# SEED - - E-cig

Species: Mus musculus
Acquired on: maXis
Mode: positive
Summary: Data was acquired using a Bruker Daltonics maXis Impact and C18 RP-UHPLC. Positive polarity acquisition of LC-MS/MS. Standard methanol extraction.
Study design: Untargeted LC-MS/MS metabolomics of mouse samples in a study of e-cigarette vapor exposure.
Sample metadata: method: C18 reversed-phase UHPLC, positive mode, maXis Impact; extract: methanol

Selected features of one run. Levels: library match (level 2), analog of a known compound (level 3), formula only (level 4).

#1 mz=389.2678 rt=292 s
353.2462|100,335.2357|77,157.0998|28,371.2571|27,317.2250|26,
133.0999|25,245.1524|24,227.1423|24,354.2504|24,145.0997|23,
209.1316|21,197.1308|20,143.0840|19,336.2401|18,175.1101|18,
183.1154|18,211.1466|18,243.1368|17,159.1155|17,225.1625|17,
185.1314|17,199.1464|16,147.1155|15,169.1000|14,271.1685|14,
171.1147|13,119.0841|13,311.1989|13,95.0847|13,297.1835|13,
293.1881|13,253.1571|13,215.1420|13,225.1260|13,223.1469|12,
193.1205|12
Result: C24H40O6, seen as [M+H-2H2O]+. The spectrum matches 3alpha,6beta,7beta,12alpha-Tetrahydroxy-5beta-cholan-24-oic Acid, CC(CCC(=O)O)C1CCC2C3C(O)C(O)C4CC(O)CCC4(C)C3CC(O)C12C (MSI level 2). Could also be 1beta-Hydroxycholic acid (CC(CCC(=O)O)C1CCC2C3C(O)CC4CC(O)CC(O)C4(C)C3CC(O)C12C). (Lipids and lipid-like molecules / Steroids and steroid derivatives).
Peaks:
95.0847 = C7H11+
119.0841 = C9H11+
133.0999 = C10H13+
143.0840 = C11H11+
145.0997 = C11H13+
147.1155 = C11H15+
157.0998 = C12H13+
159.1155 = C12H15+
169.1000 = C13H13+
171.1147 = C13H15+
175.1101 = C12H15O+
183.1154 = C14H15+
185.1314 = C14H17+
197.1308 = C15H17+ loss of C9H20O4
199.1464 = C15H19+ loss of C9H18O4
209.1316 = C16H17+ loss of C8H20O4
211.1466 = C16H19+ loss of C8H18O4
215.1420 = C15H19O+ loss of C9H18O3
225.1625 = C17H21+ loss of C7H16O4
227.1423 = C16H19O+ loss of C8H18O3
245.1524 = C16H21O2+ loss of C8H16O2
311.1989 = C21H27O2+ loss of C3H10O2
317.2250 = C24H29+ loss of H8O4
335.2357 = C24H31O+ loss of 3 H2O
353.2462 = C24H33O2+ loss of 2 H2O
371.2571 = C24H35O3+ loss of H2O

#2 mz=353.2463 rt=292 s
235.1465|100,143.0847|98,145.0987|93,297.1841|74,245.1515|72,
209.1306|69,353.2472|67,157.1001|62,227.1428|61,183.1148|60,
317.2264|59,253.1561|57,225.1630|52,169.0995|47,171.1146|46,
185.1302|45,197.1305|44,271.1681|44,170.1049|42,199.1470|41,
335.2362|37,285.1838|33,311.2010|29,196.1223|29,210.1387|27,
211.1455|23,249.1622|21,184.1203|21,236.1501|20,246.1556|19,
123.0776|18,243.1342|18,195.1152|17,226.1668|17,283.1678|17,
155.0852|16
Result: The ion is C24H33O2+. Likely class: Steroids and steroid derivatives. Possibly formed in the source. Confidence 1.00.
Peaks:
143.0847 = C11H11+
145.0987 = C11H13+
155.0852 = C12H11+ loss of C12H22O2
157.1001 = C12H13+ loss of C12H20O2
169.0995 = C13H13+ loss of C11H20O2
171.1146 = C13H15+ loss of C11H18O2
183.1148 = C14H15+ loss of C10H18O2
185.1302 = C14H17+ loss of C10H16O2
195.1152 = C15H15+ loss of C9H18O2
197.1305 = C15H17+ loss of C9H16O2
199.1470 = C15H19+ loss of C9H14O2
209.1306 = C16H17+ loss of C8H16O2
211.1455 = C16H19+ loss of C8H14O2
225.1630 = C17H21+ loss of C7H12O2
227.1428 = C16H19O+ loss of C8H14O
235.1465 = C18H19+ loss of C6H14O2
243.1342 = C16H19O2+ loss of C8H14
245.1515 = C16H21O2+ loss of C8H12
249.1622 = C19H21+ loss of C5H12O2
253.1561 = C18H21O+ loss of C6H12O
271.1681 = C18H23O2+ loss of C6H10
283.1678 = C19H23O2+ loss of C5H10
285.1838 = C19H25O2+ loss of C5H8
297.1841 = C20H25O2+ loss of C4H8
317.2264 = C24H29+ loss of 2 H2O
335.2362 = C24H31O+ loss of H2O
353.2472 = C24H33O2+ precursor

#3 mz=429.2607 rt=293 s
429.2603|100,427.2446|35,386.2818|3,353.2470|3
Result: Level 3: related to the [M+Na]+ ion of a known compound, CC(CCC(=O)O)C1C(O)CC2C3C(O)CC4CC(O)CCC4(C)C3CCC21C, with -H2 (-2.0157 Da). That gives C24H38O5 ([M+Na]+). The link is tentative.
Peaks:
353.2470 = C24H33O2+ loss of H5NaO3
429.2603 = C24H38NaO5+ precursor

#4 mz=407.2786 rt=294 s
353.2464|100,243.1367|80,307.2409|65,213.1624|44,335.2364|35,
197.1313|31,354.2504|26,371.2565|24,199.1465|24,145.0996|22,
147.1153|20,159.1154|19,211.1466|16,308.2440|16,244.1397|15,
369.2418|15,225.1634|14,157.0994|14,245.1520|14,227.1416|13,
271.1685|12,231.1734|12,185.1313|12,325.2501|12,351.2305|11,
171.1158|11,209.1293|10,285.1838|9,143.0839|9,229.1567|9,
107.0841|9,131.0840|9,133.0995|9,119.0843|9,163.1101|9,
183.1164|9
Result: Putatively 3-alpha-7-beta-12-keto (C24H38O5, [M+H]+): C1(O)CC2CC(O)CCC2(C)C2CC(=O)C3(C)C(C(C)CCC(=O)O)CCC3C12. (Steroids and steroid derivatives).
Peaks:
107.0841 = C8H11+
119.0843 = C9H11+
131.0840 = C10H11+
133.0995 = C10H13+
143.0839 = C11H11+
145.0996 = C11H13+
147.1153 = C11H15+
157.0994 = C12H13+
159.1154 = C12H15+
163.1101 = C11H15O+
171.1158 = C13H15+
183.1164 = C14H15+
185.1313 = C14H17+
197.1313 = C15H17+
199.1465 = C15H19+
209.1293 = C16H17+ loss of C8H22O5
211.1466 = C16H19+ loss of C8H20O5
213.1624 = C16H21+ loss of C8H18O5
231.1734 = C16H23O+ loss of C8H16O4
245.1520 = C16H21O2+ loss of C8H18O3
307.2409 = C23H31+ loss of CH8O5
325.2501 = C23H33O+ loss of CH6O4
335.2364 = C24H31O+ loss of H8O4
353.2464 = C24H33O2+ loss of 3 H2O
371.2565 = C24H35O3+ loss of 2 H2O

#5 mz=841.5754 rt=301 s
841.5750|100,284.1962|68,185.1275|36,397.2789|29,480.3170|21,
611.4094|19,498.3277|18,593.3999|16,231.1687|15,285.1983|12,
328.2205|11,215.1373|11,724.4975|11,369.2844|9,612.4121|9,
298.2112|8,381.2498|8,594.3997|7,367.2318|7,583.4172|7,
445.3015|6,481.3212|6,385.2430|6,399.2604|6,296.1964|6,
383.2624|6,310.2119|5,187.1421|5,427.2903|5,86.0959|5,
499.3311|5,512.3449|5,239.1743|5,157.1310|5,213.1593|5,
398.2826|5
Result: Not annotated.

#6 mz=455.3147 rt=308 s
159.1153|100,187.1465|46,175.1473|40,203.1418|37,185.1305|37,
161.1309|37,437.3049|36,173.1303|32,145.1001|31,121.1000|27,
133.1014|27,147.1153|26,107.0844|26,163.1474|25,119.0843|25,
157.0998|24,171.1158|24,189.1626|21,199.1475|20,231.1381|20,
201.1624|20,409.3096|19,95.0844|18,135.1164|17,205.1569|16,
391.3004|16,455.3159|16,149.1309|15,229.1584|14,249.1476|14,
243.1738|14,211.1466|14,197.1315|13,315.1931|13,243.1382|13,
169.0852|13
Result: The ion is C29H43O4+. Confidence 0.99.
Peaks:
95.0844 = C7H11+
107.0844 = C8H11+
119.0843 = C9H11+
121.1000 = C9H13+
133.1014 = C10H13+
135.1164 = C10H15+
145.1001 = C11H13+
147.1153 = C11H15+
149.1309 = C11H17+
157.0998 = C12H13+
159.1153 = C12H15+
161.1309 = C12H17+
163.1474 = C12H19+
169.0852 = C9H13O3+
171.1158 = C13H15+
173.1303 = C13H17+
175.1473 = C13H19+
185.1305 = C14H17+
187.1465 = C14H19+
189.1626 = C14H21+
197.1315 = C15H17+
199.1475 = C15H19+
201.1624 = C15H21+
203.1418 = C14H19O+
205.1569 = C14H21O+
211.1466 = C16H19+
229.1584 = C16H21O+
231.1381 = C15H19O2+
243.1738 = C17H23O+
249.1476 = C15H21O3+
315.1931 = C20H27O3+ loss of C9H16O
409.3096 = C28H41O2+ loss of CH2O2
437.3049 = C29H41O3+ loss of H2O
455.3159 = C29H43O4+ precursor

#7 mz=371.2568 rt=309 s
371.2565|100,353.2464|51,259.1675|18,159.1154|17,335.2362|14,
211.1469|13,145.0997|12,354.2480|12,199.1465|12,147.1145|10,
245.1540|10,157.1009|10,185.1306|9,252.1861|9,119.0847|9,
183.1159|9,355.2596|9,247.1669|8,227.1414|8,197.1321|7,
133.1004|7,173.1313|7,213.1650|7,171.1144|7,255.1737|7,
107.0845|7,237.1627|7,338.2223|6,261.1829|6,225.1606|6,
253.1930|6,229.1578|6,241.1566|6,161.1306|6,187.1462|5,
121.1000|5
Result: The ion is C24H35O3+. Likely class: Steroids and steroid derivatives. Possibly formed in the source. Confidence 1.00.
Peaks:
107.0845 = C8H11+
119.0847 = C9H11+
121.1000 = C9H13+
133.1004 = C10H13+
145.0997 = C11H13+
147.1145 = C11H15+
157.1009 = C12H13+
159.1154 = C12H15+
161.1306 = C12H17+
171.1144 = C13H15+
173.1313 = C13H17+ loss of C11H18O3
183.1159 = C14H15+ loss of C10H20O3
185.1306 = C14H17+ loss of C10H18O3
187.1462 = C14H19+ loss of C10H16O3
197.1321 = C15H17+ loss of C9H18O3
199.1465 = C15H19+ loss of C9H16O3
211.1469 = C16H19+ loss of C8H16O3
225.1606 = C17H21+ loss of C7H14O3
227.1414 = C16H19O+ loss of C8H16O2
229.1578 = C16H21O+ loss of C8H14O2
237.1627 = C18H21+ loss of C6H14O3
241.1566 = C17H21O+ loss of C7H14O2
247.1669 = C16H23O2+ loss of C8H12O
253.1930 = C19H25+ loss of C5H10O3
255.1737 = C18H23O+ loss of C6H12O2
259.1675 = C17H23O2+ loss of C7H12O
261.1829 = C17H25O2+ loss of C7H10O
335.2362 = C24H31O+ loss of 2 H2O
353.2464 = C24H33O2+ loss of H2O
371.2565 = C24H35O3+ precursor

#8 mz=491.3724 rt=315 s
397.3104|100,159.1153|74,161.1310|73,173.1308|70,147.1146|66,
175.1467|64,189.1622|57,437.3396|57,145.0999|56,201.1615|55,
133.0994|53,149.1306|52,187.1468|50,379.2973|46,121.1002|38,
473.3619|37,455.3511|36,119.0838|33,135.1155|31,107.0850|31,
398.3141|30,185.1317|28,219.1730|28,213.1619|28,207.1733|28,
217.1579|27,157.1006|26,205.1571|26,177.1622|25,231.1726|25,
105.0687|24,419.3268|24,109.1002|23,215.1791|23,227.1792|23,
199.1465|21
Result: C30H51O5+; most likely C30H50O5 as [M+H]+. No structure assigned. Likely class: Prenol lipids. Confidence 0.87.
Peaks:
105.0687 = C8H9+
107.0850 = C8H11+
109.1002 = C8H13+
119.0838 = C9H11+
121.1002 = C9H13+
133.0994 = C10H13+
135.1155 = C10H15+
145.0999 = C11H13+
147.1146 = C11H15+
149.1306 = C11H17+
157.1006 = C12H13+
159.1153 = C12H15+
161.1310 = C12H17+
173.1308 = C13H17+
175.1467 = C13H19+
177.1622 = C13H21+
185.1317 = C14H17+
187.1468 = C14H19+
189.1622 = C14H21+
199.1465 = C15H19+
201.1615 = C15H21+
205.1571 = C14H21O+
207.1733 = C14H23O+
213.1619 = C16H21+
215.1791 = C16H23+
217.1579 = C15H21O+
219.1730 = C15H23O+
227.1792 = C17H23+
231.1726 = C16H23O+
379.2973 = C27H39O+ loss of C3H12O4
397.3104 = C27H41O2+ loss of C3H10O3
419.3268 = C30H43O+ loss of H8O4
437.3396 = C30H45O2+ loss of 3 H2O
455.3511 = C30H47O3+ loss of 2 H2O
473.3619 = C30H49O4+ loss of H2O
